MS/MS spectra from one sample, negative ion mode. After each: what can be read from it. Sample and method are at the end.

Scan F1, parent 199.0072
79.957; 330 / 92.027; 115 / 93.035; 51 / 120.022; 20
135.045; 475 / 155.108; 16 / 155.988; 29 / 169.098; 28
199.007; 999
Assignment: Ion formula C8H7O4S-; adduct and structure open. Likely class: Organooxygen compounds. Estimated probability 1.00. RT = 1.6 min CE 77.
Peaks:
  m/z 199.007 C8H7O4S- precursor
  m/z 135.045 C8H7O2- loss of O2S
  m/z 93.035 C6H5O-
  m/z 92.027 C6H4O-•

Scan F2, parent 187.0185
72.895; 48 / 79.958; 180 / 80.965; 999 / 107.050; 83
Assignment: Ion C6H7N2O3S-, likely [M-H]- of C6H8N2O3S; structure open. Estimated probability 0.93. RT = 1.1 min CE 77.
Peaks:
  m/z 80.965 HO3S-
Candidates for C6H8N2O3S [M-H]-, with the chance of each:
  2,4-dicyanobutane-1-sulfonic acid, N#CCCC(C#N)CS(=O)(=O)O (6%)
  2-pyrimidin-5-ylethanesulfonic acid, O=S(=O)(O)CCc1cncnc1 (4%)
  1,4-dicyanobutane-2-sulfonic acid, N#CCCC(CC#N)S(=O)(=O)O (3%)
  other (87%)

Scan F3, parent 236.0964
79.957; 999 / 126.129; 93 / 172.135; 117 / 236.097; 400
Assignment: Ion C9H18NO4S-, likely [M-H]- of C9H19NO4S; structure open. Estimated probability 0.99. RT = 0.9 min CE 77.
Peaks:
  m/z 236.097 C9H18NO4S- precursor
  m/z 172.135 C9H18NO2- loss of O2S
  m/z 126.129 C8H16N-
Candidates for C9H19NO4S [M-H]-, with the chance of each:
  (dibutylamino)-oxomethanesulfonic acid, CCCCN(CCCC)C(=O)S(=O)(=O)O (11%)
  other (89%)

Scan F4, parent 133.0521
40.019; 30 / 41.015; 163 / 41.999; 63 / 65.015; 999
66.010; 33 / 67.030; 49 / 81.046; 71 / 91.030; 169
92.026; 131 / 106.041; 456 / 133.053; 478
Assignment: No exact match. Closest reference: Adenine, Nc1ncnc2nc[nH]c12 ([M-H]- 134.0472), shifted by -0.9952 (+CH -N). That gives C6H6N4 ([M-H]-). The scaffold is a hypothesis. RT = 1.5 min CE 77.
Peaks:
  m/z 133.053 C6H5N4- precursor
  m/z 106.041 C5H4N3- loss of HCN
  m/z 92.026 C4H2N3- loss of C2H3N
  m/z 91.030 C5H3N2- loss of CH2N2
  m/z 67.030 C3H3N2- loss of C3H2N2
  m/z 65.015 C3HN2- loss of C3H4N2
  m/z 40.019 C2H2N- loss of C4H3N3

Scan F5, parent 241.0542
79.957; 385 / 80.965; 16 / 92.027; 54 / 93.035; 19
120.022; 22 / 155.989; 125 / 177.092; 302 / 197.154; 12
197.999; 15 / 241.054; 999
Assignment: Ion C11H13O4S-, likely [M-H]- of C11H14O4S; structure open. Likely class: Benzene and substituted derivatives. Estimated probability 1.00. RT = 1.6 min CE 77.
Peaks:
  m/z 241.054 C11H13O4S- precursor
  m/z 177.092 C11H13O2- loss of O2S
  m/z 155.989 C6H4O3S-•
  m/z 93.035 C6H5O-
  m/z 92.027 C6H4O-•
  m/z 80.965 HO3S-
Candidates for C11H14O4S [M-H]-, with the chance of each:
  CC(C)CC(=O)c1cccc(S(=O)(=O)O)c1 (in silico) (16%)
  4-pentanoylbenzenesulfonic acid, CCCCC(=O)c1ccc(S(=O)(=O)O)cc1 (7%)
  CCCCC(=O)c1cccc(S(=O)(=O)O)c1 (in silico) (4%)
  other (73%)

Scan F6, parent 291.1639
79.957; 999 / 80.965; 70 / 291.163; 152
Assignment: Ion formula C14H27O4S-; adduct and structure open. This ion alone may not settle the call. Estimated probability 0.95. RT = 0.8 min CE 77.
Peaks:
  m/z 291.163 C14H27O4S- precursor
  m/z 80.965 HO3S-

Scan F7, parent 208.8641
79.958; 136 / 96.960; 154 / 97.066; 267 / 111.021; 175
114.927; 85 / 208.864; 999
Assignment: No confident match or formula. RT = 1.5 min CE 77.

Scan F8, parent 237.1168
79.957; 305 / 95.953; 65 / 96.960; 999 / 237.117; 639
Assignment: Ion C10H21O4S-, likely [M-H]- of C10H22O4S; structure open. Likely class: Organic sulfuric acids and derivatives. Estimated probability 0.91. RT = 0.8 min CE 77.
Peaks:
  m/z 237.117 C10H21O4S- precursor
  m/z 96.960 HO4S-
Candidates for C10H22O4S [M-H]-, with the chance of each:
  decyl hydrogen sulfate, CCCCCCCCCCOS(=O)(=O)O (30%)
  2-propan-2-ylheptyl hydrogen sulfate, CCCCCC(COS(=O)(=O)O)C(C)C (7%)
  2-ethyloctyl hydrogen sulfate, CCCCCCC(CC)COS(=O)(=O)O (5%)
  other (58%)

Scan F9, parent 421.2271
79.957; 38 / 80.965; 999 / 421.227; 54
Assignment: Ion C20H37O7S-, likely [M-H]- of C20H38O7S; structure open. Likely class: Fatty Acyls. Estimated probability 0.99. RT = 0.7 min CE 77.
Peaks:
  m/z 421.227 C20H37O7S- precursor
  m/z 80.965 HO3S-
Candidates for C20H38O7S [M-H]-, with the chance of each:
  Docusate, CCCCC(CC)COC(=O)CC(C(=O)OCC(CC)CCCC)S(=O)(=O)O (30%)
  1,4-dioctoxy-1,4-dioxobutane-2-sulfonic acid, CCCCCCCCOC(=O)CC(C(=O)OCCCCCCCC)S(=O)(=O)O (13%)
  CC(COC(=O)CC(C(=O)OCC(C)CC(C)(C)C)S(=O)(=O)O)CC(C)(C)C (9%)
  CCCC(C)C(CC)OC(=O)CC(C(=O)OC(CC)C(C)CCC)S(=O)(=O)O (8%)
  1,4-bis(3,4-dimethylhexoxy)-1,4-dioxobutane-2-sulfonic acid, CCC(C)C(C)CCOC(=O)CC(C(=O)OCCC(C)C(C)CC)S(=O)(=O)O (4%)
  other (36%)

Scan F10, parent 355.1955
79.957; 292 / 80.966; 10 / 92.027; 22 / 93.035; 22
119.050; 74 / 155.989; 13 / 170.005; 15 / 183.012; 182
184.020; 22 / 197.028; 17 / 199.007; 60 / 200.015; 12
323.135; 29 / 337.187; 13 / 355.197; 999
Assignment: Ion formula probably C19H31O4S-. Estimated probability 0.51. RT = 1.5 min CE 77.
Peaks:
  m/z 355.197 C19H31O4S- precursor
  m/z 199.007 C8H7O4S-
  m/z 197.028 C9H9O3S-
  m/z 183.012 C8H7O3S-
  m/z 119.050 C8H7O-
  m/z 93.035 C6H5O-

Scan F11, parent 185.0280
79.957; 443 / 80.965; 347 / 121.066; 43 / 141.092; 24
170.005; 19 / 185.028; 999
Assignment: Ion C8H9O3S-, likely [M-H]- of C8H10O3S; structure open. Estimated probability 0.97. RT = 1.6 min CE 77.
Peaks:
  m/z 185.028 C8H9O3S- precursor
  m/z 121.066 C8H9O- loss of O2S
  m/z 80.965 HO3S-
Candidates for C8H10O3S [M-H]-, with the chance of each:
  4-ethylphenylsulfonic acid, CCc1ccc(S(=O)(=O)O)cc1 (20%)
  2,5-Dimethylbenzenesulfonic acid, Cc1ccc(C)c(S(=O)(=O)O)c1 (7%)
  3,4-dimethylbenzenesulfonic acid, Cc1ccc(S(=O)(=O)O)cc1C (7%)
  other (66%)

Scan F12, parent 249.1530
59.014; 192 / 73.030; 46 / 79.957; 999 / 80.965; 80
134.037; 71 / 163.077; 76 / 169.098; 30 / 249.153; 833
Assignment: Best formula C12H26O3S as [M-H]-; not identified further. RT = 1.5 min CE 77.
Peaks:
  m/z 249.153 C12H25O3S- precursor
  m/z 80.965 HO3S-
  m/z 73.030 C3H5O2-
  m/z 59.014 C2H3O2-

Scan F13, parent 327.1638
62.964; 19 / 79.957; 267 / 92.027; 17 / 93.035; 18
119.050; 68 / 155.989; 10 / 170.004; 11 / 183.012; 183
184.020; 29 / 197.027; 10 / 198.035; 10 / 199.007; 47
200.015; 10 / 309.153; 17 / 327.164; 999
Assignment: Ion C17H27O4S-, likely [M-H]- of C17H28O4S; structure open. Estimated probability 0.71. RT = 1.6 min CE 77.
Peaks:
  m/z 327.164 C17H27O4S- precursor
  m/z 309.153 C17H25O3S- loss of H2O
  m/z 199.007 C8H7O4S-
  m/z 184.020 C8H8O3S-•
  m/z 183.012 C8H7O3S-
  m/z 119.050 C8H7O-
  m/z 93.035 C6H5O-

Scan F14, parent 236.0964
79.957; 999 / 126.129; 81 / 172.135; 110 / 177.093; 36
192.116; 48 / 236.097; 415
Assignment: Ion C9H18NO4S-, likely [M-H]- of C9H19NO4S; structure open. Estimated probability 0.99. RT = 1.5 min CE 77.
Peaks:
  m/z 236.097 C9H18NO4S- precursor
  m/z 172.135 C9H18NO2- loss of O2S
  m/z 126.129 C8H16N-
Candidates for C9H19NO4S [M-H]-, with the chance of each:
  (dibutylamino)-oxomethanesulfonic acid, CCCCN(CCCC)C(=O)S(=O)(=O)O (11%)
  other (89%)

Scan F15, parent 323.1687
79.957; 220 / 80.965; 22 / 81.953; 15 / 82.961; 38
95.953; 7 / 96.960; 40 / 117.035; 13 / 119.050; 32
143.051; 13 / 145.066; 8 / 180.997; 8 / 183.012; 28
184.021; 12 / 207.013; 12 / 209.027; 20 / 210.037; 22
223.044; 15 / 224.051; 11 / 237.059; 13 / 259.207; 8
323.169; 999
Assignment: Ion C18H27O3S-, likely [M-H]- of C18H28O3S; structure open. Estimated probability 0.92. RT = 0.8 min CE 77.
Peaks:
  m/z 323.169 C18H27O3S- precursor
  m/z 237.059 C12H13O3S- loss of C6H14
  m/z 223.044 C11H11O3S-
  m/z 210.037 C10H10O3S-•
  m/z 183.012 C8H7O3S-
  m/z 143.051 C10H7O-
  m/z 119.050 C8H7O-
  m/z 117.035 C8H5O-
  m/z 80.965 HO3S-

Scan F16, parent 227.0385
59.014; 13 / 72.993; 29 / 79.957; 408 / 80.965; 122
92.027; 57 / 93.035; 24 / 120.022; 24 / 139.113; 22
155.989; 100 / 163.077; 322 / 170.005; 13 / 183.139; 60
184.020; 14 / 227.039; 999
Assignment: Ion C10H11O4S-, likely [M-H]- of C10H12O4S; structure open. Estimated probability 1.00. RT = 1.6 min CE 77.
Peaks:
  m/z 227.039 C10H11O4S- precursor
  m/z 163.077 C10H11O2- loss of O2S
  m/z 155.989 C6H4O3S-•
  m/z 93.035 C6H5O-
  m/z 92.027 C6H4O-•
  m/z 80.965 HO3S-
  m/z 72.993 C2HO3-
Candidates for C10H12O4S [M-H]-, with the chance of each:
  CCCC(=O)c1cccc(S(=O)(=O)O)c1 (in silico) (23%)
  other (77%)

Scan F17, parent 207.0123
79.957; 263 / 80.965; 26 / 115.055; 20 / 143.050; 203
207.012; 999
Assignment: Ion C10H7O3S-, likely [M-H]- of C10H8O3S; structure open. Estimated probability 1.00. RT = 1.6 min CE 77.
Peaks:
  m/z 207.012 C10H7O3S- precursor
  m/z 143.050 C10H7O- loss of O2S
  m/z 115.055 C9H7- loss of CO3S
  m/z 80.965 HO3S-
Candidates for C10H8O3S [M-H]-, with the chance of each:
  2-Naphthalenesulfonic acid, O=S(=O)(O)c1ccc2ccccc2c1 (30%)
  1-naphthalenesulfonate, O=S(=O)(O)c1cccc2ccccc12 (20%)
  other (50%)

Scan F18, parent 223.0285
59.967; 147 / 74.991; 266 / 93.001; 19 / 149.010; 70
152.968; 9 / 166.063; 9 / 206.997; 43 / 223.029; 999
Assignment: The ion is best explained as C7H11O6S-. RT = 0.7 min CE 77.
Peaks:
  m/z 223.029 C7H11O6S- precursor
  m/z 206.997 C6H7O6S- loss of CH4
  m/z 149.010 C4H5O6- loss of C3H6S
  m/z 93.001 C2H5O2S-
  m/z 74.991 C2H3OS-

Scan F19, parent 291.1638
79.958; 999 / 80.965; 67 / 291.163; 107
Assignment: Ion formula C14H27O4S-; adduct and structure open. This ion alone may not settle the call. Estimated probability 0.92. RT = 1.5 min CE 77.
Peaks:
  m/z 291.163 C14H27O4S- precursor
  m/z 80.965 HO3S-

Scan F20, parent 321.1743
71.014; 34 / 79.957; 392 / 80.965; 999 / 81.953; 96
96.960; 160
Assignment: Ion formula C15H29O5S-; adduct and structure open. Estimated probability 0.98. RT = 0.8 min CE 77.
Peaks:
  m/z 96.960 HO4S-
  m/z 80.965 HO3S-

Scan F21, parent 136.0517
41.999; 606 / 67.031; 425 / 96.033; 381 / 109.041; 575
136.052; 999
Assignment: Ion C6H6N3O-, likely [M-H]- of C6H7N3O; structure open. Estimated probability 0.97. RT = 0.6 min CE 77.
Peaks:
  m/z 136.052 C6H6N3O- precursor
  m/z 109.041 C5H5N2O- loss of HCN
  m/z 96.033 C4H4N2O-•
  m/z 67.031 C3H3N2- loss of C3H3NO
  m/z 41.999 CNO- loss of C5H6N2

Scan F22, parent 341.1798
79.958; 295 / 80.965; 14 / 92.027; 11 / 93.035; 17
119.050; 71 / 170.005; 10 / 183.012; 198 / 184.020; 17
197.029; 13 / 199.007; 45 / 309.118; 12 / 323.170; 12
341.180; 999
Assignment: Ion C18H29O4S-, likely [M-H]- of C18H30O4S; structure open. Estimated probability 0.77. RT = 1.5 min CE 77.
Peaks:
  m/z 341.180 C18H29O4S- precursor
  m/z 323.170 C18H27O3S- loss of H2O
  m/z 199.007 C8H7O4S-
  m/z 197.029 C9H9O3S-
  m/z 183.012 C8H7O3S-
  m/z 119.050 C8H7O-
  m/z 93.035 C6H5O-
  m/z 80.965 HO3S-
Candidates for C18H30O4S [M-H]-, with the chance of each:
  O=S(=O)(O)c1ccc(CCCCCCCCCCCCO)cc1 (in silico) (9%)
  CCCCCCCCCCCC(O)c1ccc(S(=O)(=O)O)cc1 (in silico) (3%)
  other (88%)

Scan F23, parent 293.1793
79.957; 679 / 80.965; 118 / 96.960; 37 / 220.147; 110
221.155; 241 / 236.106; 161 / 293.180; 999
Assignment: Ion C14H29O4S-, likely [M-H]- of C14H30O4S; structure open. Estimated probability 0.98. RT = 1.6 min CE 77.
Peaks:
  m/z 293.180 C14H29O4S- precursor
  m/z 221.155 C14H21O2- loss of H8O2S
  m/z 96.960 HO4S-
  m/z 80.965 HO3S-
Candidates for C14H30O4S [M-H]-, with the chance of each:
  Myristyl sulfate, CCCCCCCCCCCCCCOS(=O)(=O)O (30%)
  sodium-tetradecyl-sulfate, CCCCC(CC)CCC(CC(C)C)OS(=O)(=O)O (3%)
  other (67%)

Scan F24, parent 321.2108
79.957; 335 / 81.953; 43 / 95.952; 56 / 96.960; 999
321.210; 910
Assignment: Ion C16H33O4S-, likely [M-H]- of C16H34O4S; structure open. Likely class: Organic sulfuric acids and derivatives. Estimated probability 0.98. RT = 0.7 min CE 77.
Peaks:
  m/z 321.210 C16H33O4S- precursor
  m/z 96.960 HO4S-
Candidates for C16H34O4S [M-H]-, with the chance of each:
  Hexadecyl sulfate, CCCCCCCCCCCCCCCCOS(=O)(=O)O (5%)
  2-hexyldecyl hydrogen sulfate, CCCCCCCCC(CCCCCC)COS(=O)(=O)O (5%)
  other (90%)

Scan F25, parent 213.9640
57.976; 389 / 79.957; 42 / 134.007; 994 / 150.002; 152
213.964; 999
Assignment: Ion C7H4NO3S2-, likely [M-H]- of C7H5NO3S2; structure open. Likely class: Benzothiazoles. Estimated probability 1.00. RT = 1.6 min CE 77.
Peaks:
  m/z 213.964 C7H4NO3S2- precursor
  m/z 150.002 C7H4NOS- loss of O2S
  m/z 134.007 C7H4NS- loss of SO3
  m/z 57.976 CNS-
Candidates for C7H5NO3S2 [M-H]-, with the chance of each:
  2-Benzothiazolesulfonic acid, O=S(=O)(O)c1nc2ccccc2s1 (50%)
  other (50%)

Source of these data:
Species: Escherichia coli
Acquired on: Thermo Orbitrap Exploris 240
Preparation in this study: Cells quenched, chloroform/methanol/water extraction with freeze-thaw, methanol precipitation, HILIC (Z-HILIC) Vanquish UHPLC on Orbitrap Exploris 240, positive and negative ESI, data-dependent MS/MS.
Treatment: untreated growth control
Material: bacterial cell pellet
Time: 0 h
Strain: clinical isolate
Project: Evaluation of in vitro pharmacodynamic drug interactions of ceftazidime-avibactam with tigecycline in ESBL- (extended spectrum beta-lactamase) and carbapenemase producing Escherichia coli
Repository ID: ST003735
